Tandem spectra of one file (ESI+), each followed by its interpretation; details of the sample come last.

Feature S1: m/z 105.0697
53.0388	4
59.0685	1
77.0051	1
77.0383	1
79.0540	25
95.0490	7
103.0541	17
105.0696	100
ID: The ion is C8H9+. RT 0.3 min.
Peak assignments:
  53.0388 = C4H5+ (C4H4 lost)
  79.0540 = C6H7+ (C2H2 lost)
  105.0696 = precursor

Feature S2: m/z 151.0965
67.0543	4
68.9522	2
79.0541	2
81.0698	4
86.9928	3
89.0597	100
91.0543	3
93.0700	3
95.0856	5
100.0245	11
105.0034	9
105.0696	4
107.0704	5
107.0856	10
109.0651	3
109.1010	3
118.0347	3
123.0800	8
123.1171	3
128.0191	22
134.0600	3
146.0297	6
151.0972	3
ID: Ion C6H15O4+, likely [M+H]+ of C6H14O4; structure open. Likely class: Organooxygen compounds. RT 0.1 min.
Peak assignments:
  67.0543 = C5H7+ (CH8O4 lost)
  89.0597 = C4H9O2+ (C2H6O2 lost)
  107.0704 = C4H11O3+ (C2H4O lost)
  151.0972 = precursor
Structure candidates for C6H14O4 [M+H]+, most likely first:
  Triethylene glycol, OCCOCCOCCO (0.63)
  none of these (0.37)

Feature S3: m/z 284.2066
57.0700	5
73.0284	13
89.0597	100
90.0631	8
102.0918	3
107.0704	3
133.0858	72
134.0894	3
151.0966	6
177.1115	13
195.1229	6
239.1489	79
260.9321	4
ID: Ion C12H30NO6+, likely [M+NH4]+ of C12H26O6; structure open. Likely class: Organooxygen compounds. RT 0.2 min.
Peak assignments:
  57.0700 = C4H9+
  73.0284 = C3H5O2+
  89.0597 = C4H9O2+ (C8H21NO4 lost)
  133.0858 = C6H13O3+ (C6H17NO3 lost)
  151.0966 = C6H15O4+ (C6H15NO2 lost)
  195.1229 = C8H19O5+ (C4H11NO lost)
  239.1489 = C10H23O6+ (C2H7N lost)
Structure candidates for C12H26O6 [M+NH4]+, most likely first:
  3,6,9,12,15-Pentaoxaheptadecan-1-ol, CCOCCOCCOCCOCCOCCO (0.34)
  none of these (0.66)

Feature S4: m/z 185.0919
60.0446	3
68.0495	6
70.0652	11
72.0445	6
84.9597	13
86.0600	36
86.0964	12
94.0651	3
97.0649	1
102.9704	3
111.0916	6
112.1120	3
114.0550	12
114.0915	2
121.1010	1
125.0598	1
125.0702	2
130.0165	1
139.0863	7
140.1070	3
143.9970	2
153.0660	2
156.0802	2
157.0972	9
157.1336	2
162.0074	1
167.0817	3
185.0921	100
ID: The ion is C8H13N2O3+. RT 0.4 min.
Peak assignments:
  60.0446 = C2H6NO+ (C6H7NO2 lost)
  68.0495 = C4H6N+ (C4H7NO3 lost)
  70.0652 = C4H8N+ (C4H5NO3 lost)
  72.0445 = C3H6NO+ (C5H7NO2 lost)
  86.0600 = C4H8NO+ (C4H5NO2 lost)
  86.0964 = C5H12N+ (C3HNO3 lost)
  94.0651 = C6H8N+ (C2H5NO3 lost)
  111.0916 = C6H11N2+ (C2H2O3 lost)
  114.0550 = C5H8NO2+ (C3H5NO lost)
  114.0915 = C6H12NO+ (C2HNO2 lost)
  125.0598 = C7H9O2+ (CH4N2O lost)
  125.0702 = C6H9N2O+ (C2H4O2 lost)
  139.0863 = C7H11N2O+ (CH2O2 lost)
  153.0660 = C7H9N2O2+ (CH4O lost)
  157.0972 = C7H13N2O2+ (CO lost)
  167.0817 = C8H11N2O2+ (H2O lost)
  185.0921 = precursor
Structure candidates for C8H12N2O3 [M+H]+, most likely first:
  S,R,R-cyclo(Ala, OHPro), CC1N=C(O)C2CC(O)CN2C1=O (0.23)
  O=C1NC(CO)C(=O)N2CCCC12 (0.04)
  none of these (0.73)

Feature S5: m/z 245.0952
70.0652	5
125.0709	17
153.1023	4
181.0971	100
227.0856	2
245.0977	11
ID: The ion is C10H17N2O3S+. Likely class: Carboxylic acids and derivatives. RT 0.4 min.
Peak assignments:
  70.0652 = C4H8N+ (C6H9NO3S lost)
  125.0709 = C6H9N2O+ (C4H8O2S lost)
  181.0971 = C9H13N2O2+ (CH4OS lost)
  245.0977 = precursor

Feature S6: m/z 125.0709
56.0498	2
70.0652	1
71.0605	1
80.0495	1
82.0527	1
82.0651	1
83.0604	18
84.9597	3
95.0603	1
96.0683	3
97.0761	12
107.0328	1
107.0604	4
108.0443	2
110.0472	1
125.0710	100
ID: The ion is C6H9N2O+. RT 0.3 min.
Peak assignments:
  56.0498 = C3H6N+ (C3H3NO lost)
  70.0652 = C4H8N+ (C2HNO lost)
  71.0605 = C3H7N2+ (C3H2O lost)
  80.0495 = C5H6N+ (CH3NO lost)
  82.0651 = C5H8N+ (HNCO lost)
  83.0604 = C4H7N2+ (C2H2O lost)
  95.0603 = C5H7N2+ (CH2O lost)
  97.0761 = C5H9N2+ (CO lost)
  107.0604 = C6H7N2+ (H2O lost)
  108.0443 = C6H6NO+ (NH3 lost)
  125.0710 = precursor

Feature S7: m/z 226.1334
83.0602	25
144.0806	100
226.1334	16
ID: Ion C14H16N3+, likely [M+H]+ of C14H15N3; structure open. RT 0.3 min.
Peak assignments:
  83.0602 = C4H7N2+ (C10H9N lost)
  144.0806 = C10H10N+ (C4H6N2 lost)
  226.1334 = precursor

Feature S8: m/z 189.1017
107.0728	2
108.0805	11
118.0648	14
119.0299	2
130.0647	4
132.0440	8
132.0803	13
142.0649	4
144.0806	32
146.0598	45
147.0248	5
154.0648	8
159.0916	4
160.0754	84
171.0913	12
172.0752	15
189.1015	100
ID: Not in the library, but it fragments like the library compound (Oc1ccc(C2NCCc3c2[nH]c2ccccc32)cc1) offset by -76.0313 = -C6H4. Ion C11H13N2O+, neutral C11H12N2O. The scaffold is a hypothesis. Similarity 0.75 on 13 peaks. RT 0.3 min.
Peak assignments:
  118.0648 = C8H8N+ (C3H5NO lost)
  130.0647 = C9H8N+ (C2H5NO lost)
  132.0803 = C9H10N+ (C2H3NO lost)
  142.0649 = C10H8N+ (CH5NO lost)
  144.0806 = C10H10N+ (CH3NO lost)
  146.0598 = C9H8NO+ (C2H5N lost)
  154.0648 = C11H8N+ (H2O + NH3 lost)
  159.0916 = C10H11N2+ (CH2O lost)
  160.0754 = C10H10NO+ (CH3N lost)
  172.0752 = C11H10NO+ (NH3 lost)
  189.1015 = precursor

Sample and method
Organism or sample type: Bacillus licheniformis
Mass spectrometer: Q Exactive Plus
Study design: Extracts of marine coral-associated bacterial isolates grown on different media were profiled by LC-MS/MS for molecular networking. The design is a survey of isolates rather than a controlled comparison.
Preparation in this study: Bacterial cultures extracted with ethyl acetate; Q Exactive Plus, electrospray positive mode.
Method: Q Exactive Plus, positive ESI
Material: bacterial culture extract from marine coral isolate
Extract: ethyl acetate
Title: 18 Bacterial Strains 03092020
Keywords: marine, bacteria
Accession: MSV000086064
